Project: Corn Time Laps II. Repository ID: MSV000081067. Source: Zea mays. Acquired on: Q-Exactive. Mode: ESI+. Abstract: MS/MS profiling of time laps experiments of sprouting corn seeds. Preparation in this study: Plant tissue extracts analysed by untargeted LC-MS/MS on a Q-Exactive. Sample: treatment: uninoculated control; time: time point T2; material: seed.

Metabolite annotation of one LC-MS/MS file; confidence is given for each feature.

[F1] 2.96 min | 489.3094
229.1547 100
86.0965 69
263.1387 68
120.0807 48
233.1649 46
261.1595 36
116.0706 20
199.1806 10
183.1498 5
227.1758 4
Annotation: Likely formula C26H40N4O5 ([M+H]+, ion C26H41N4O5+). Estimated probability 0.95.
Peaks:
86.0965 C5H12N+
116.0706 C5H10NO2+
120.0807 C8H10N+
183.1498 C10H19N2O+
199.1806 C11H23N2O+
227.1758 C12H23N2O2+
229.1547 C11H21N2O3+
233.1649 C14H21N2O+
261.1595 C15H21N2O2+
263.1387 C14H19N2O3+
Ranked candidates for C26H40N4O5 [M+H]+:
CCC(C)C(N)C(=O)NC(Cc1ccccc1)C(=O)NC(C(=O)N1CCCC1C(=O)O)C(C)CC (in silico) (0.09)
CCC(C)C(N)C(=O)NC(Cc1ccccc1)C(=O)NC(CC(C)C)C(=O)N1CCCC1C(=O)O (in silico) (0.03)
CCC(C)C(NC(=O)C(Cc1ccccc1)NC(=O)C(N)CC(C)C)C(=O)N1CCCC1C(=O)O (in silico) (0.03)
not listed (0.85)

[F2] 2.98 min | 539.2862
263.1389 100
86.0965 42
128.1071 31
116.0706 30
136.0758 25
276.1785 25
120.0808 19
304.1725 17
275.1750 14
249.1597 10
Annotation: Likely formula C29H38N4O6 ([M+H]+, ion C29H39N4O6+). Estimated probability 0.95.
Peaks:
86.0965 C5H12N+
116.0706 C5H10NO2+
120.0808 C8H10N+
128.1071 C7H14NO+
136.0758 C8H10NO+
249.1597 C14H21N2O2+
263.1389 C14H19N2O3+
275.1750 C16H23N2O2+

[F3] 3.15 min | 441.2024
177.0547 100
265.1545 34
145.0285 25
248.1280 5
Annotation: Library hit: Diferuloyl putrescine; C24H28N2O6; [M+H]+; COc1cc(C=CC(=O)NCCCCNC(=O)C=Cc2ccc(O)c(OC)c2)ccc1O.
Peaks:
145.0285 C9H5O2+
177.0547 C10H9O3+ feruloyl acylium
248.1280 C14H18NO3+ (*CCCCNC(=O)C=Cc1ccc(O)c(OC)c1)
265.1545 C14H21N2O3+ (*NCCCCNC(=O)C=Cc1ccc(O)c(OC)c1)

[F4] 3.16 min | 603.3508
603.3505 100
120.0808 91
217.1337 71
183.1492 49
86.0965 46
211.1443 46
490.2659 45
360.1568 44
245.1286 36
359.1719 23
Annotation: Likely formula C30H46N6O7 ([M+H]+, ion C30H47N6O7+). Estimated probability 0.97.
Peaks:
86.0965 C5H12N+
120.0808 C8H10N+
183.1492 C10H19N2O+
211.1443 C11H19N2O2+
217.1337 C13H17N2O+
245.1286 C14H17N2O2+
359.1719 C18H23N4O4+
490.2659 C24H36N5O6+ (loss of C6H11NO)
603.3505 C30H47N6O7+ (precursor)

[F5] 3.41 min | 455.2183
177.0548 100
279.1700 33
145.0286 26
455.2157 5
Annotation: Likely formula C25H30N2O6 ([M+H]+, ion C25H31N2O6+). Class: Cinnamic acids and derivatives. Estimated probability 1.00.
Peaks:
145.0286 C9H5O2+
177.0548 C10H9O3+
279.1700 C15H23N2O3+ (loss of C10H8O3)
455.2157 C25H31N2O6+ (precursor)
Ranked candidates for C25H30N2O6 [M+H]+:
COc1cc(C=CC(=O)NCCCCCNC(=O)C=Cc2ccc(O)c(OC)c2)ccc1O (in silico) (0.21)
not listed (0.79)

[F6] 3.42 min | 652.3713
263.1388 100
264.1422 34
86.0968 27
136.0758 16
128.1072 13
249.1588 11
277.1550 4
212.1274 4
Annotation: Composition C35H50N5O7+; not identified further. Estimated probability 0.95.
Peaks:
86.0968 C5H12N+
128.1072 C7H14NO+
136.0758 C8H10NO+
212.1274 C11H18NO3+
249.1588 C14H21N2O2+
263.1388 C14H19N2O3+
277.1550 C15H21N2O3+

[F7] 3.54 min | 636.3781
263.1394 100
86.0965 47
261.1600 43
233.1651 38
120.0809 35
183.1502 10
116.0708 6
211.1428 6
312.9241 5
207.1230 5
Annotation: Composition C35H50N5O6+; not identified further. Estimated probability 0.98.
Peaks:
86.0965 C5H12N+
116.0708 C5H10NO2+
120.0809 C8H10N+
207.1230 C9H19O5+
233.1651 C14H21N2O+
261.1600 C15H21N2O2+
263.1394 C14H19N2O3+

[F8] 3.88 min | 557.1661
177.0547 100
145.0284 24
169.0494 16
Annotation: Composition C28H29O12+; not identified further. Estimated probability 0.91.
Peaks:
145.0284 C9H5O2+
169.0494 C8H9O4+
177.0547 C10H9O3+

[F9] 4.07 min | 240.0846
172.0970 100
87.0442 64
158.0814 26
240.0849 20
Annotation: Likely formula C9H15NO5 ([M+Na]+, ion C9H15NNaO5+). This ion alone may not settle the call. Estimated probability 0.90.
Peaks:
87.0442 C4H7O2+ (loss of C5H8NNaO3)
158.0814 C7H12NO3+ (loss of C2H3NaO2)
172.0970 C8H14NO3+ (loss of CHNaO2)
240.0849 C9H15NNaO5+ (precursor)

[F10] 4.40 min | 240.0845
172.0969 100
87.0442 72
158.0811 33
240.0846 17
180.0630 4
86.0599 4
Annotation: Likely formula C9H15NO5 ([M+Na]+, ion C9H15NNaO5+). This ion alone may not settle the call. Estimated probability 0.92.
Peaks:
86.0599 C4H8NO+ (loss of C5H7NaO4)
87.0442 C4H7O2+ (loss of C5H8NNaO3)
158.0811 C7H12NO3+ (loss of C2H3NaO2)
172.0969 C8H14NO3+ (loss of CHNaO2)
180.0630 C7H11NNaO3+ (loss of C2H4O2)
240.0846 C9H15NNaO5+ (precursor)

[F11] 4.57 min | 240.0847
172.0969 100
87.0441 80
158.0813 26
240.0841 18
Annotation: Likely formula C9H15NO5 ([M+Na]+, ion C9H15NNaO5+). This ion alone may not settle the call. Estimated probability 0.91.
Peaks:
87.0441 C4H7O2+ (loss of C5H8NNaO3)
158.0813 C7H12NO3+ (loss of C2H3NaO2)
172.0969 C8H14NO3+ (loss of CHNaO2)
240.0841 C9H15NNaO5+ (precursor)

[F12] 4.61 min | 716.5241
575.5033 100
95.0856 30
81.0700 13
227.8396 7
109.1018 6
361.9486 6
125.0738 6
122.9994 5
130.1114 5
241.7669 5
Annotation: Fragments are those of a phosphatidylethanolamine. Mass fits PE 34:2, C39H74NO8P, as [M+H]+. Sum composition; the individual chains are not resolved.
Peaks:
81.0700 C6H9+
95.0856 C7H11+
109.1018 C8H13+
575.5033 C37H67O4+ (loss of C2H8NO4P)

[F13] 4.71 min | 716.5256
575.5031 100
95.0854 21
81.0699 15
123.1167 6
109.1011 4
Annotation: [M+H]+ of PE 34:2, C39H74NO8P (rule-based lipid annotation). Sum composition; the individual chains are not resolved.
Peaks:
81.0699 C6H9+
95.0854 C7H11+
109.1011 C8H13+
123.1167 C9H15+
575.5031 C37H67O4+ (loss of C2H8NO4P)

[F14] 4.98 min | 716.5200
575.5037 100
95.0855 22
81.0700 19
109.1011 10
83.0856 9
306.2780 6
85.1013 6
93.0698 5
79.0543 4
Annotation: phosphatidylethanolamine; PE 34:2; C39H74NO8P; [M+H]+.
Peaks:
79.0543 C6H7+
81.0700 C6H9+
83.0856 C6H11+
85.1013 C6H13+
93.0698 C7H9+
95.0855 C7H11+
109.1011 C8H13+
306.2780 C20H36NO+
575.5037 C37H67O4+ (loss of C2H8NO4P)

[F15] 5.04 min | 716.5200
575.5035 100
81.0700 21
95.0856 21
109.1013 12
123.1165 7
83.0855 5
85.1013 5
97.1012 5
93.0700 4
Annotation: Level 3: PE 34:2 | C39H74NO8P | [M+H]+.
Peaks:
81.0700 C6H9+
83.0855 C6H11+
85.1013 C6H13+
93.0700 C7H9+
95.0856 C7H11+
97.1012 C7H13+
109.1013 C8H13+
123.1165 C9H15+
575.5035 C37H67O4+ (loss of C2H8NO4P)

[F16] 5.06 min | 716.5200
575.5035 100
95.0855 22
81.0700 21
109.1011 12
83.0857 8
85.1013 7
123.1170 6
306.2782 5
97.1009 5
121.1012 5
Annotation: PE 34:2, C39H74NO8P, [M+H]+; phosphatidylethanolamine by its class-specific fragments.
Peaks:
81.0700 C6H9+
83.0857 C6H11+
85.1013 C6H13+
95.0855 C7H11+
97.1009 C7H13+
109.1011 C8H13+
121.1012 C9H13+
123.1170 C9H15+
306.2782 C20H36NO+
575.5035 C37H67O4+ (loss of C2H8NO4P)

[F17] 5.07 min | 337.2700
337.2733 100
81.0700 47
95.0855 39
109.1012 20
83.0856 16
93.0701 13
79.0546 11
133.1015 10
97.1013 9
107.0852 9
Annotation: Composition C19H38NaO3+; not identified further. May be an in-source fragment. Estimated probability 0.90.
Peaks:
79.0546 C6H7+
81.0700 C6H9+
83.0856 C6H11+
93.0701 C7H9+
95.0855 C7H11+
97.1013 C7H13+
107.0852 C8H11+
109.1012 C8H13+
133.1015 C10H13+
337.2733 C19H38NaO3+ (precursor)

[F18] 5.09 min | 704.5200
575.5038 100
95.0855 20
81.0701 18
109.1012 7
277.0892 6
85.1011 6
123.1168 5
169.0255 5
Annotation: Composition C38H75NO8P+; not identified further. Class: Glycerophospholipids. Estimated probability 1.00.
Peaks:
81.0701 C6H9+
85.1011 C6H13+
95.0855 C7H11+
109.1012 C8H13+
123.1168 C9H15+
169.0255 C4H10O5P+
575.5038 C37H67O4+ (loss of CH8NO4P)

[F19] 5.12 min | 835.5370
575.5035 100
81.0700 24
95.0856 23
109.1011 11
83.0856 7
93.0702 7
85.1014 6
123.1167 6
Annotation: Likely formula C43H79O13P ([M+H]+, ion C43H80O13P+). Estimated probability 0.99.
Peaks:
81.0700 C6H9+
83.0856 C6H11+
85.1014 C6H13+
93.0702 C7H9+
95.0856 C7H11+
109.1011 C8H13+
123.1167 C9H15+
575.5035 C37H67O4+

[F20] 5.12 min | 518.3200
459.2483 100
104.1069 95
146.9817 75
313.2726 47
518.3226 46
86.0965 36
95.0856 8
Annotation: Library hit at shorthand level: LPC 16:0 | C24H50NO7P | [M+Na]+.
Peaks:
86.0965 C5H12N+
95.0856 C7H11+
104.1069 C5H14NO+
146.9817 C2H5NaO4P+
313.2726 C19H37O3+
459.2483 C21H41NaO7P+ (loss of C3H9N)
518.3226 C24H50NNaO7P+ (precursor)

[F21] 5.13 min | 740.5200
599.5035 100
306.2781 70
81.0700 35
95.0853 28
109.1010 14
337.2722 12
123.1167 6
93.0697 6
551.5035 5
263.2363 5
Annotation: PE 36:4, C41H74NO8P, [M+H]+; phosphatidylethanolamine by its class-specific fragments. Only the total of carbons and double bonds is known.
Peaks:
81.0700 C6H9+
93.0697 C7H9+
95.0853 C7H11+
109.1010 C8H13+
123.1167 C9H15+
263.2363 C18H31O+
306.2781 C20H36NO+
337.2722 C21H37O3+
551.5035 C35H67O4+ (loss of C6H8NO4P)
599.5035 C39H67O4+ (loss of C2H8NO4P)

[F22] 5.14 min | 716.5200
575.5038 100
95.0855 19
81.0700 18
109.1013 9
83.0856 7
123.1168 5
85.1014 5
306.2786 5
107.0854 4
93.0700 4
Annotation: Lipid: PE 34:2 (C39H74NO8P, [M+H]+).
Peaks:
81.0700 C6H9+
83.0856 C6H11+
85.1014 C6H13+
93.0700 C7H9+
95.0855 C7H11+
107.0854 C8H11+
109.1013 C8H13+
123.1168 C9H15+
306.2786 C20H36NO+
575.5038 C37H67O4+ (loss of C2H8NO4P)

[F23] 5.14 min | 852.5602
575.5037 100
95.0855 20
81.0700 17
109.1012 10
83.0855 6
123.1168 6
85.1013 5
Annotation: Lipid: PI 34:2 (C43H79O13P, [M+NH4]+).
Peaks:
81.0700 C6H9+
83.0855 C6H11+
85.1013 C6H13+
95.0855 C7H11+
109.1012 C8H13+
123.1168 C9H15+
575.5037 C37H67O4+

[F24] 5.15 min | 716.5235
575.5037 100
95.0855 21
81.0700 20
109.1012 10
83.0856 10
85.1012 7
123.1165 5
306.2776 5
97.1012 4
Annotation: [M+H]+ of PE 34:2, C39H74NO8P (rule-based lipid annotation). Only the total of carbons and double bonds is known.
Peaks:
81.0700 C6H9+
83.0856 C6H11+
85.1012 C6H13+
95.0855 C7H11+
97.1012 C7H13+
109.1012 C8H13+
123.1165 C9H15+
306.2776 C20H36NO+
575.5037 C37H67O4+ (loss of C2H8NO4P)

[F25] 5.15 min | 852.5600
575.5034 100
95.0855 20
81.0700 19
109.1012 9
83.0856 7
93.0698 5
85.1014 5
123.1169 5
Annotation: [M+NH4]+ of PI 34:2, C43H79O13P (rule-based lipid annotation). Sum composition; the individual chains are not resolved.
Peaks:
81.0700 C6H9+
83.0856 C6H11+
85.1014 C6H13+
93.0698 C7H9+
95.0855 C7H11+
109.1012 C8H13+
123.1169 C9H15+
575.5034 C37H67O4+

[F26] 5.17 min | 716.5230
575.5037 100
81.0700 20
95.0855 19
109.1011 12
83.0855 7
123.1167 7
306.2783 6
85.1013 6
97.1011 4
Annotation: Level 3: PE 34:2 | C39H74NO8P | [M+H]+.
Peaks:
81.0700 C6H9+
83.0855 C6H11+
85.1013 C6H13+
95.0855 C7H11+
97.1011 C7H13+
109.1011 C8H13+
123.1167 C9H15+
306.2783 C20H36NO+
575.5037 C37H67O4+ (loss of C2H8NO4P)

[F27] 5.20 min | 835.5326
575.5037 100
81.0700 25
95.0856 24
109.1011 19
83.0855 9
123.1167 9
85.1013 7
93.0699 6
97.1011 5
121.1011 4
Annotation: Likely formula C43H79O13P ([M+H]+, ion C43H80O13P+). Estimated probability 0.99.
Peaks:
81.0700 C6H9+
83.0855 C6H11+
85.1013 C6H13+
93.0699 C7H9+
95.0856 C7H11+
97.1011 C7H13+
109.1011 C8H13+
121.1011 C9H13+
123.1167 C9H15+
575.5037 C37H67O4+

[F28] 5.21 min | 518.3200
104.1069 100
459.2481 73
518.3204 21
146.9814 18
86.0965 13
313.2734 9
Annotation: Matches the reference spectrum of LPC 16:0: C24H50NO7P, ion [M+Na]+.
Peaks:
86.0965 C5H12N+
104.1069 C5H14NO+
146.9814 C2H5NaO4P+
313.2734 C19H37O3+
459.2481 C21H41NaO7P+ (loss of C3H9N)
518.3204 C24H50NNaO7P+ (precursor)

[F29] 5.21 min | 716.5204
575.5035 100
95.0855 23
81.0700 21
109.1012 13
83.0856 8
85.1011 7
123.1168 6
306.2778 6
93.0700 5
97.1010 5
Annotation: Level 3: PE 34:2 | C39H74NO8P | [M+H]+.
Peaks:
81.0700 C6H9+
83.0856 C6H11+
85.1011 C6H13+
93.0700 C7H9+
95.0855 C7H11+
97.1010 C7H13+
109.1012 C8H13+
123.1168 C9H15+
306.2778 C20H36NO+
575.5035 C37H67O4+ (loss of C2H8NO4P)

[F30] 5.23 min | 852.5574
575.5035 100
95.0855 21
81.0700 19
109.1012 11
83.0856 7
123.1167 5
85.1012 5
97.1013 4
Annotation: [M+NH4]+ of PI 34:2, C43H79O13P (rule-based lipid annotation). Sum composition; the individual chains are not resolved.
Peaks:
81.0700 C6H9+
83.0856 C6H11+
85.1012 C6H13+
95.0855 C7H11+
97.1013 C7H13+
109.1012 C8H13+
123.1167 C9H15+
575.5035 C37H67O4+

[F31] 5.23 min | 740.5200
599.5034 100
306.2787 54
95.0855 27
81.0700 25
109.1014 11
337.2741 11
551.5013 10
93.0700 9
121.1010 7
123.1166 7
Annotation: Lipid: PE 36:4 (C41H74NO8P, [M+H]+).
Peaks:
81.0700 C6H9+
93.0700 C7H9+
95.0855 C7H11+
109.1014 C8H13+
121.1010 C9H13+
123.1166 C9H15+
306.2787 C20H36NO+
337.2741 C21H37O3+
551.5013 C35H67O4+ (loss of C6H8NO4P)
599.5034 C39H67O4+ (loss of C2H8NO4P)

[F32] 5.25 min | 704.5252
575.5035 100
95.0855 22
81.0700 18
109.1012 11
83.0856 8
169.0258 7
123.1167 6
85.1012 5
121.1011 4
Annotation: Composition C38H75NO8P+; not identified further. Estimated probability 1.00.
Peaks:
81.0700 C6H9+
83.0856 C6H11+
85.1012 C6H13+
95.0855 C7H11+
109.1012 C8H13+
121.1011 C9H13+
123.1167 C9H15+
169.0258 C4H10O5P+
575.5035 C37H67O4+ (loss of CH8NO4P)

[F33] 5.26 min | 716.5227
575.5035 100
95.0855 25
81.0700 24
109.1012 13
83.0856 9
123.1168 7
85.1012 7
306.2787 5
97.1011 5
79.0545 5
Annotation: [M+H]+ of PE 34:2, C39H74NO8P (rule-based lipid annotation).
Peaks:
79.0545 C6H7+
81.0700 C6H9+
83.0856 C6H11+
85.1012 C6H13+
95.0855 C7H11+
97.1011 C7H13+
109.1012 C8H13+
123.1168 C9H15+
306.2787 C20H36NO+
575.5035 C37H67O4+ (loss of C2H8NO4P)

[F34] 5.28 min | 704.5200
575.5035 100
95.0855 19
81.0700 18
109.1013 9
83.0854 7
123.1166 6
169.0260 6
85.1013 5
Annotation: Composition C38H75NO8P+; not identified further. Estimated probability 1.00.
Peaks:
81.0700 C6H9+
83.0854 C6H11+
85.1013 C6H13+
95.0855 C7H11+
109.1013 C8H13+
123.1166 C9H15+
169.0260 C4H10O5P+
575.5035 C37H67O4+ (loss of CH8NO4P)

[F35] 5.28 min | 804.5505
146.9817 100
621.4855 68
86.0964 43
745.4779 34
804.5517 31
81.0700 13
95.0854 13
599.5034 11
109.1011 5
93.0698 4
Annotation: Composition C44H80NNaO8P+; not identified further. Estimated probability 1.00.
Peaks:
81.0700 C6H9+
86.0964 C5H12N+
93.0698 C7H9+
95.0854 C7H11+
109.1011 C8H13+
146.9817 C2H5NaO4P+
745.4779 C41H71NaO8P+ (loss of C3H9N)
804.5517 C44H80NNaO8P+ (precursor)

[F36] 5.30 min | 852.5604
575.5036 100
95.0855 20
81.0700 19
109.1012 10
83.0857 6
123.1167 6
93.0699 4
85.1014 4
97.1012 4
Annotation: PI 34:2, C43H79O13P, [M+NH4]+; phosphatidylinositol by its class-specific fragments.
Peaks:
81.0700 C6H9+
83.0857 C6H11+
85.1014 C6H13+
93.0699 C7H9+
95.0855 C7H11+
97.1012 C7H13+
109.1012 C8H13+
123.1167 C9H15+
575.5036 C37H67O4+

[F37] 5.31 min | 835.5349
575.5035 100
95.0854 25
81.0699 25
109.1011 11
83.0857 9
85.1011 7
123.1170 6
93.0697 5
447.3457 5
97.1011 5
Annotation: Likely formula C43H79O13P ([M+H]+, ion C43H80O13P+). Estimated probability 0.99.
Peaks:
81.0699 C6H9+
83.0857 C6H11+
85.1011 C6H13+
93.0697 C7H9+
95.0854 C7H11+
97.1011 C7H13+
109.1011 C8H13+
123.1170 C9H15+
447.3457 C28H47O4+
575.5035 C37H67O4+

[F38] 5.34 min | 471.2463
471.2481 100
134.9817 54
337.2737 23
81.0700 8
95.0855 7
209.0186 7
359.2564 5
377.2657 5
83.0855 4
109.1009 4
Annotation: Likely formula C22H41O7P ([M+Na]+, ion C22H41NaO7P+). Estimated probability 0.92.
Peaks:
81.0700 C6H9+
83.0855 C6H11+
95.0855 C7H11+
109.1009 C8H13+
134.9817 CH5NaO4P+
209.0186 C4H11NaO6P+
337.2737 C21H37O3+ (loss of CH4NaO4P)
359.2564 C21H36NaO3+ (loss of CH5O4P)
377.2657 C21H38NaO4+ (loss of CH3O3P)
471.2481 C22H41NaO7P+ (precursor)
Ranked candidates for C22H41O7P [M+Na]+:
CCCCCC=CCC=CCCCCCCCC(=O)OCC(O)COP(=O)(O)OC (0.43)
CCCCCC=CCC=CCCCCCCCC(=O)OC(CO)COP(=O)(O)OC (in silico) (0.06)
not listed (0.51)
